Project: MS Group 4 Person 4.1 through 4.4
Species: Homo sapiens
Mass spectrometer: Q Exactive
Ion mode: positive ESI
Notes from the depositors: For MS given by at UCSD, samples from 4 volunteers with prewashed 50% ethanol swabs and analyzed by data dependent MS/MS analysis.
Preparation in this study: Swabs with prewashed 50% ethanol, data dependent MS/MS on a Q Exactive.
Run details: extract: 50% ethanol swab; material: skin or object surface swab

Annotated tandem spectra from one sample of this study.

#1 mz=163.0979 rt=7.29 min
**INTENSE (above 40% of base peak)** 122.0715 [C6H8N3+ (loss of C2H3N)],163.0977 [C8H11N4+ precursor]
**MODERATE (10-40%)** 81.0453 [C4H5N2+ (loss of C4H6N2)],82.0531,83.0609 [C4H7N2+ (loss of C4H4N2)],95.0608 [C5H7N2+ (loss of C3H4N2)],97.0764 [C5H9N2+ (loss of C3H2N2)],123.0792 [C6H9N3+•],124.0869 [C6H10N3+ (loss of C2HN)],136.0869 [C7H10N3+ (loss of HCN)],140.0818
**FAINT (below 10%)** 121.0636,123.0667 [C5H7N4+ (loss of C3H4)],148.0866
Assignment: The ion is C8H11N4+.

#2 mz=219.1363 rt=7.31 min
**INTENSE (above 40% of base peak)** 110.0716 [C5H8N3+],112.0873 [C5H10N3+],136.0869 [C7H10N3+ (loss of C3H5N3)],137.0820 [C6H9N4+ (loss of C4H6N2)],161.0821 [C8H9N4+ (loss of C2H6N2)],177.1134,178.1086 [C8H12N5+ (loss of C2H3N)],179.0926,219.1364 [C10H15N6+ precursor]
**MODERATE (10-40%)** 109.0764 [C6H9N2+],111.0920 [C6H11N2+],138.1025 [C7H12N3+ (loss of C3H3N3)],162.1044,202.1089 [C10H12N5+ (loss of NH3)]
Assignment: The ion is C10H15N6+.

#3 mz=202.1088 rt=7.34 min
**INTENSE (above 40% of base peak)** 161.0821 [C8H9N4+ (loss of C2H3N)]
**MODERATE (10-40%)** 120.0558 [C6H6N3+ (loss of C4H6N2)],162.0891,179.0927,202.1086 [C10H12N5+ precursor]
**FAINT (below 10%)** 79.0296 [C4H3N2+],93.0452 [C5H5N2+],121.0645,122.0716 [C6H8N3+ (loss of C4H4N2)],134.0713 [C7H8N3+ (loss of C3H4N2)],135.0664,136.0868,163.0976 [C8H11N4+ (loss of C2HN)],175.0977
Assignment: The ion is C10H12N5+.

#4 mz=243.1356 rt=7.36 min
**INTENSE (above 40% of base peak)** 161.0820 [C8H9N4+ (loss of C4H6N2)],202.1087 [C10H12N5+ (loss of C2H3N)],220.1191
**MODERATE (10-40%)** 95.0618,107.9672,110.0718 [C5H8N3+],120.0556 [C6H6N3+],134.0730,136.0885,163.0999,179.0926,203.1128,226.1798,243.1360 [C12H15N6+ precursor]
Assignment: The ion is C12H15N6+. This ion alone may not settle the call.

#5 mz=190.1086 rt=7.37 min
**INTENSE (above 40% of base peak)** 149.0821 [C7H9N4+ (loss of C2H3N)]
**MODERATE (10-40%)** 107.0607 [C6H7N2+ (loss of C3H5N3)],108.0561 [C5H6N3+ (loss of C4H6N2)],110.0717 [C5H8N3+ (loss of C4H4N2)],124.0870 [C6H10N3+ (loss of C3H2N2)],148.0867 [C8H10N3+ (loss of CH2N2)],190.1086 [C9H12N5+ precursor]
**FAINT (below 10%)** 80.0501 [C5H6N+],109.0764 [C6H9N2+ (loss of C3H3N3)],122.0715 [C6H8N3+ (loss of C3H4N2)],150.0883,151.0975 [C7H11N4+ (loss of C2HN)],167.0066,173.0822 [C9H9N4+ (loss of NH3)]
Assignment: The ion is C9H12N5+.

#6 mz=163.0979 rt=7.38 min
**INTENSE (above 40% of base peak)** 122.0715 [C6H8N3+ (loss of C2H3N)],163.0977 [C8H11N4+ precursor]
**MODERATE (10-40%)** 81.0453 [C4H5N2+ (loss of C4H6N2)],82.0531,83.0609 [C4H7N2+ (loss of C4H4N2)],95.0608 [C5H7N2+ (loss of C3H4N2)],97.0765 [C5H9N2+ (loss of C3H2N2)],123.0792 [C6H9N3+•],124.0876 [C6H10N3+ (loss of C2HN)],136.0869 [C7H10N3+ (loss of HCN)],140.0818,148.0868
**FAINT (below 10%)** 121.0637,121.0762 [C7H9N2+ (loss of CH2N2)]
Assignment: The ion is C8H11N4+.

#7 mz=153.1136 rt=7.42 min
**INTENSE (above 40% of base peak)** 111.0919 [C6H11N2+ (loss of CH2N2)],112.0873 [C5H10N3+ (loss of C2H3N)],153.1133 [C7H13N4+ precursor]
**MODERATE (10-40%)** 85.0766 [C4H9N2+ (loss of C3H4N2)],95.0608 [C5H7N2+ (loss of C2H6N2)],109.0763 [C6H9N2+ (loss of CH4N2)],110.0716 [C5H8N3+ (loss of C2H5N)],111.0798,136.0869 [C7H10N3+ (loss of NH3)]
**FAINT (below 10%)** 83.0610 [C4H7N2+ (loss of C3H6N2)],97.0764 [C5H9N2+ (loss of C2H4N2)],113.0911,114.1028 [C5H12N3+ (loss of C2HN)],137.1071
Assignment: The ion is C7H13N4+.

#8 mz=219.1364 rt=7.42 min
**INTENSE (above 40% of base peak)** 110.0716 [C5H8N3+],111.0919 [C6H11N2+],112.0872 [C5H10N3+],136.0868 [C7H10N3+ (loss of C3H5N3)],137.0820 [C6H9N4+ (loss of C4H6N2)],177.1132,178.1086 [C8H12N5+ (loss of C2H3N)],179.0927,219.1362 [C10H15N6+ precursor]
**MODERATE (10-40%)** 109.0763 [C6H9N2+],138.1043,151.0995,161.0842,202.1089 [C10H12N5+ (loss of NH3)]
Assignment: The ion is C10H15N6+.

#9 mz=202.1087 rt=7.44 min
**INTENSE (above 40% of base peak)** 161.0821 [C8H9N4+ (loss of C2H3N)]
**MODERATE (10-40%)** 120.0558 [C6H6N3+ (loss of C4H6N2)],179.0926,202.1086 [C10H12N5+ precursor]
**FAINT (below 10%)** 79.0297 [C4H3N2+],93.0452 [C5H5N2+],95.0609 [C5H7N2+],121.0643,122.0715 [C6H8N3+ (loss of C4H4N2)],134.0713 [C7H8N3+ (loss of C3H4N2)],136.0866,162.0870,163.0975 [C8H11N4+ (loss of C2HN)],175.0976
Assignment: The ion is C10H12N5+.

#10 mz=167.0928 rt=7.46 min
**INTENSE (above 40% of base peak)** 125.0822 [C5H9N4+ (loss of C2H2O)]
**MODERATE (10-40%)** 124.0871 [C6H10N3+ (loss of HNCO)],167.0924 [C7H11N4O+ precursor]
**FAINT (below 10%)** 109.0763,126.0856,150.1024
Assignment: Ion C7H11N4O+, likely [M+H]+ of C7H10N4O; structure open. Likely class: Organonitrogen compounds.
Chance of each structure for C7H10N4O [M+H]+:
- CC(=O)Nc1nc(C)nc(C)n1 (in silico) (0.06)
- CC(=O)Nc1nnc(C)c(C)n1 (in silico) (0.05)
- N-[6-(methylamino)pyrimidin-4-yl]acetamide, CNc1cc(NC(C)=O)ncn1 (0.04)
- other (0.85)

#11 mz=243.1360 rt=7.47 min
**INTENSE (above 40% of base peak)** 161.0820 [C8H9N4+ (loss of C4H6N2)],202.1086 [C10H12N5+ (loss of C2H3N)],220.1192,243.1365 [C12H15N6+ precursor]
**MODERATE (10-40%)** 107.9672,179.0928,203.1127,226.1799
**FAINT (below 10%)** 120.0572,134.0728,136.0886,163.1002,175.0998,221.1256
Assignment: The ion is C12H15N6+. This ion alone may not settle the call.

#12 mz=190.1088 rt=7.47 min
**INTENSE (above 40% of base peak)** 149.0821 [C7H9N4+ (loss of C2H3N)]
**MODERATE (10-40%)** 107.0607 [C6H7N2+ (loss of C3H5N3)],108.0561 [C5H6N3+ (loss of C4H6N2)],110.0716 [C5H8N3+ (loss of C4H4N2)],124.0870 [C6H10N3+ (loss of C3H2N2)],148.0867 [C8H10N3+ (loss of CH2N2)],167.0065,190.1087 [C9H12N5+ precursor]
**FAINT (below 10%)** 80.0500 [C5H6N+],109.0763 [C6H9N2+ (loss of C3H3N3)],111.0796,122.0715 [C6H8N3+ (loss of C3H4N2)],150.0880,173.0820 [C9H9N4+ (loss of NH3)]
Assignment: The ion is C9H12N5+.

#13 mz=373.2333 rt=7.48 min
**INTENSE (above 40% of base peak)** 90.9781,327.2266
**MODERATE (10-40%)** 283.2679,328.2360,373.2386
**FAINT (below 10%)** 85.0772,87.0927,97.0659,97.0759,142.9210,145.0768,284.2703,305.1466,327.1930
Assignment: Unknown.

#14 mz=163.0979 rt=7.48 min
**INTENSE (above 40% of base peak)** 122.0715 [C6H8N3+ (loss of C2H3N)],163.0977 [C8H11N4+ precursor]
**MODERATE (10-40%)** 81.0453 [C4H5N2+ (loss of C4H6N2)],82.0531,83.0609 [C4H7N2+ (loss of C4H4N2)],95.0608 [C5H7N2+ (loss of C3H4N2)],97.0764 [C5H9N2+ (loss of C3H2N2)],123.0791 [C6H9N3+•],124.0869 [C6H10N3+ (loss of C2HN)],136.0869 [C7H10N3+ (loss of HCN)],140.0817,148.0866
**FAINT (below 10%)** 121.0762 [C7H9N2+ (loss of CH2N2)],123.0667 [C5H7N4+ (loss of C3H4)]
Assignment: The ion is C8H11N4+.

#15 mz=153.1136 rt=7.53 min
**INTENSE (above 40% of base peak)** 111.0919 [C6H11N2+ (loss of CH2N2)],112.0873 [C5H10N3+ (loss of C2H3N)],153.1132 [C7H13N4+ precursor]
**MODERATE (10-40%)** 85.0765 [C4H9N2+ (loss of C3H4N2)],95.0608 [C5H7N2+ (loss of C2H6N2)],109.0763 [C6H9N2+ (loss of CH4N2)],110.0716 [C5H8N3+ (loss of C2H5N)],111.0799,136.0869 [C7H10N3+ (loss of NH3)]
**FAINT (below 10%)** 97.0764 [C5H9N2+ (loss of C2H4N2)],113.0898,113.1075 [C6H13N2+ (loss of CN2)],114.1028 [C5H12N3+ (loss of C2HN)],138.1024
Assignment: The ion is C7H13N4+.

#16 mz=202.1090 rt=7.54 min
**INTENSE (above 40% of base peak)** 161.0821 [C8H9N4+ (loss of C2H3N)]
**MODERATE (10-40%)** 120.0559 [C6H6N3+ (loss of C4H6N2)],179.0927,202.1087 [C10H12N5+ precursor]
**FAINT (below 10%)** 79.0297 [C4H3N2+],93.0452 [C5H5N2+],95.0607,121.0642,122.0716,134.0713 [C7H8N3+ (loss of C3H4N2)],136.0868,162.0870,163.0973 [C8H11N4+ (loss of C2HN)],175.0977 [C9H11N4+ (loss of HCN)]
Assignment: The ion is C10H12N5+.

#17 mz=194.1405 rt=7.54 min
**INTENSE (above 40% of base peak)** 85.0765 [C4H9N2+],97.0764 [C5H9N2+ (loss of C4H7N3)],110.0716 [C5H8N3+ (loss of C4H8N2)],111.0919 [C6H11N2+ (loss of C3H5N3)],112.0873 [C5H10N3+ (loss of C4H6N2)],135.0441,136.0869 [C7H10N3+ (loss of C2H6N2)],149.0821 [C7H9N4+ (loss of C2H7N)],152.1181 [C8H14N3+ (loss of CH2N2)],153.1154,177.1159,194.1426
**MODERATE (10-40%)** 150.1026 [C8H12N3+ (loss of CH4N2)],151.0997
Assignment: The ion is C9H16N5+.

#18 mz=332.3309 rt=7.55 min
**INTENSE (above 40% of base peak)** 91.0547 [C7H7+],332.3310 [C23H42N+ precursor]
**MODERATE (10-40%)** 240.2680 [C16H34N+ (loss of C7H8)]
**FAINT (below 10%)** 85.1027,90.9777,92.0589,105.0349,110.0724,119.0858 [C9H11+],128.9548,129.9893,149.0596,241.2754,269.1923
Assignment: The ion is C23H42N+.

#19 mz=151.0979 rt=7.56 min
**INTENSE (above 40% of base peak)** 110.0717 [C5H8N3+ (loss of C2H3N)],111.0795,151.0977 [C7H11N4+ precursor]
**MODERATE (10-40%)** 109.0764 [C6H9N2+ (loss of CH2N2)],111.0912 [C6H11N2+ (loss of CN2)],112.0876 [C5H10N3+ (loss of C2HN)],124.0870 [C6H10N3+ (loss of HCN)],136.0869
**FAINT (below 10%)** 83.0610 [C4H7N2+ (loss of C3H4N2)],88.0048,95.0608 [C5H7N2+ (loss of C2H4N2)],97.0765 [C5H9N2+ (loss of C2H2N2)],134.0712 [C7H8N3+ (loss of NH3)],135.0915
Assignment: The ion is C7H11N4+.

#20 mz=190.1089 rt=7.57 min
**INTENSE (above 40% of base peak)** 149.0821 [C7H9N4+ (loss of C2H3N)]
**MODERATE (10-40%)** 80.0500 [C5H6N+],107.0607 [C6H7N2+ (loss of C3H5N3)],108.0561 [C5H6N3+ (loss of C4H6N2)],110.0716 [C5H8N3+ (loss of C4H4N2)],124.0871 [C6H10N3+ (loss of C3H2N2)],148.0867 [C8H10N3+ (loss of CH2N2)],150.0886,167.0066,173.0821 [C9H9N4+ (loss of NH3)],190.1089 [C9H12N5+ precursor]
**FAINT (below 10%)** 109.0764 [C6H9N2+ (loss of C3H3N3)],111.0795,150.1024 [C8H12N3+ (loss of CN2)]
Assignment: The ion is C9H12N5+.

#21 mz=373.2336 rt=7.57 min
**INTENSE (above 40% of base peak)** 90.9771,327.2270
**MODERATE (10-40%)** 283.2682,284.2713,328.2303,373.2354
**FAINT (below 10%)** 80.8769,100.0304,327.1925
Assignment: No annotation.

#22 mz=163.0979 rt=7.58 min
**INTENSE (above 40% of base peak)** 122.0715 [C6H8N3+ (loss of C2H3N)],163.0978 [C8H11N4+ precursor]
**MODERATE (10-40%)** 81.0453 [C4H5N2+ (loss of C4H6N2)],82.0531,83.0609 [C4H7N2+ (loss of C4H4N2)],95.0609 [C5H7N2+ (loss of C3H4N2)],97.0765 [C5H9N2+ (loss of C3H2N2)],123.0793 [C6H9N3+•],124.0870 [C6H10N3+ (loss of C2HN)],136.0869 [C7H10N3+ (loss of HCN)],140.0818,148.0868
**FAINT (below 10%)** 121.0764 [C7H9N2+ (loss of CH2N2)],123.0668 [C5H7N4+ (loss of C3H4)]
Assignment: The ion is C8H11N4+.

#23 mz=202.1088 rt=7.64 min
**INTENSE (above 40% of base peak)** 161.0821 [C8H9N4+ (loss of C2H3N)]
**MODERATE (10-40%)** 120.0559 [C6H6N3+ (loss of C4H6N2)],162.0871,179.0927,202.1087 [C10H12N5+ precursor]
**FAINT (below 10%)** 79.0297 [C4H3N2+],93.0452 [C5H5N2+],121.0643,122.0717 [C6H8N3+ (loss of C4H4N2)],134.0714 [C7H8N3+ (loss of C3H4N2)],135.0664 [C6H7N4+ (loss of C4H5N)],136.0870 [C7H10N3+ (loss of C3H2N2)],163.0976 [C8H11N4+ (loss of C2HN)],175.0975 [C9H11N4+ (loss of HCN)]
Assignment: The ion is C10H12N5+.

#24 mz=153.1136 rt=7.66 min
**INTENSE (above 40% of base peak)** 111.0919 [C6H11N2+ (loss of CH2N2)],112.0873 [C5H10N3+ (loss of C2H3N)],153.1133 [C7H13N4+ precursor]
**MODERATE (10-40%)** 85.0766 [C4H9N2+ (loss of C3H4N2)],95.0608 [C5H7N2+ (loss of C2H6N2)],109.0764 [C6H9N2+ (loss of CH4N2)],110.0716 [C5H8N3+ (loss of C2H5N)],111.0800,136.0869 [C7H10N3+ (loss of NH3)]
**FAINT (below 10%)** 97.0764 [C5H9N2+ (loss of C2H4N2)],112.0359,113.0898,114.1029 [C5H12N3+ (loss of C2HN)],137.1070
Assignment: The ion is C7H13N4+.

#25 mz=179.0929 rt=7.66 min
**INTENSE (above 40% of base peak)** 137.0821 [C6H9N4+ (loss of C2H2O)]
**MODERATE (10-40%)** 95.0608 [C5H7N2+ (loss of C3H4N2O)],97.0764 [C5H9N2+ (loss of C3H2N2O)],110.0716 [C5H8N3+ (loss of C3H3NO)],111.0919 [C6H11N2+ (loss of C2N2O)],112.0873 [C5H10N3+ (loss of C3HNO)],116.9721,122.0715 [C6H8N3+ (loss of C2H3NO)],136.0870 [C7H10N3+ (loss of HNCO)],138.1024,139.0613 [C5H7N4O+ (loss of C3H4)],139.0975,162.1024,179.0928 [C8H11N4O+ precursor]
Assignment: The ion is C8H11N4O+.

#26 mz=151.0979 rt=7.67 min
**INTENSE (above 40% of base peak)** 110.0716 [C5H8N3+ (loss of C2H3N)],111.0795,151.0977 [C7H11N4+ precursor]
**MODERATE (10-40%)** 109.0764 [C6H9N2+ (loss of CH2N2)],111.0912 [C6H11N2+ (loss of CN2)],112.0876 [C5H10N3+ (loss of C2HN)],124.0870 [C6H10N3+ (loss of HCN)],136.0868
**FAINT (below 10%)** 83.0609 [C4H7N2+ (loss of C3H4N2)],88.0047,95.0608 [C5H7N2+ (loss of C2H4N2)],97.0764 [C5H9N2+ (loss of C2H2N2)],134.0713 [C7H8N3+ (loss of NH3)],135.0918
Assignment: The ion is C7H11N4+.

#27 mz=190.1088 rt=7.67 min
**INTENSE (above 40% of base peak)** 149.0821 [C7H9N4+ (loss of C2H3N)]
**MODERATE (10-40%)** 80.0501 [C5H6N+],107.0607 [C6H7N2+ (loss of C3H5N3)],108.0561 [C5H6N3+ (loss of C4H6N2)],109.0763 [C6H9N2+ (loss of C3H3N3)],110.0716 [C5H8N3+ (loss of C4H4N2)],111.0795,124.0871 [C6H10N3+ (loss of C3H2N2)],148.0868 [C8H10N3+ (loss of CH2N2)],150.0887,151.0981 [C7H11N4+ (loss of C2HN)],167.0065,173.0819 [C9H9N4+ (loss of NH3)],190.1086 [C9H12N5+ precursor]
Assignment: The ion is C9H12N5+.

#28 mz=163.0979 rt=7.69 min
**INTENSE (above 40% of base peak)** 122.0715 [C6H8N3+ (loss of C2H3N)],136.0869 [C7H10N3+ (loss of HCN)],163.0977 [C8H11N4+ precursor]
**MODERATE (10-40%)** 81.0453 [C4H5N2+ (loss of C4H6N2)],82.0531,83.0609 [C4H7N2+ (loss of C4H4N2)],95.0608 [C5H7N2+ (loss of C3H4N2)],97.0764 [C5H9N2+ (loss of C3H2N2)],123.0792 [C6H9N3+•],124.0874 [C6H10N3+ (loss of C2HN)],140.0817,148.0866
**FAINT (below 10%)** 121.0763 [C7H9N2+ (loss of CH2N2)],123.0667 [C5H7N4+ (loss of C3H4)]
Assignment: The ion is C8H11N4+.

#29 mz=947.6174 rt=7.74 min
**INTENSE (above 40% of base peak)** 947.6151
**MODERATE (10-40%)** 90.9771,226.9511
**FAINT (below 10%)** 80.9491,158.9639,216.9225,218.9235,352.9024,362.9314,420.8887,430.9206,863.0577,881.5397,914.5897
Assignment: Unassigned.

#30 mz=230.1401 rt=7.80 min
**INTENSE (above 40% of base peak)** 230.1399 [C12H16N5+ precursor]
**MODERATE (10-40%)** 148.0868 [C8H10N3+ (loss of C4H6N2)],189.1133 [C10H13N4+ (loss of C2H3N)]
**FAINT (below 10%)** 107.0606 [C6H7N2+],118.9494,121.9729,123.9726,124.0871 [C6H10N3+],149.0711,155.9745,165.9623,167.9624,190.0974,213.1137 [C12H13N4+ (loss of NH3)]
Assignment: The ion is C12H16N5+.

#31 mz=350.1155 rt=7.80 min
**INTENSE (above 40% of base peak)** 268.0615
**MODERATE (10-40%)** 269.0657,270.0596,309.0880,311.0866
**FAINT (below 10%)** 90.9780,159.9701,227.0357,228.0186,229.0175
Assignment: Not annotated.

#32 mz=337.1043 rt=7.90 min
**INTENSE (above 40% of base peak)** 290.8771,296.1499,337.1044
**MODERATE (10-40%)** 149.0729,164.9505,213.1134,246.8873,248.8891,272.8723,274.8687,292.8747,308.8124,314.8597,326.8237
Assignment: Unassigned.

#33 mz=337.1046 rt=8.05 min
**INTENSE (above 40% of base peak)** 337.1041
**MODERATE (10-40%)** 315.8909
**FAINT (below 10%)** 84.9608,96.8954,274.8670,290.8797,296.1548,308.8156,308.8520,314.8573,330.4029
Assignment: No confident match or formula.
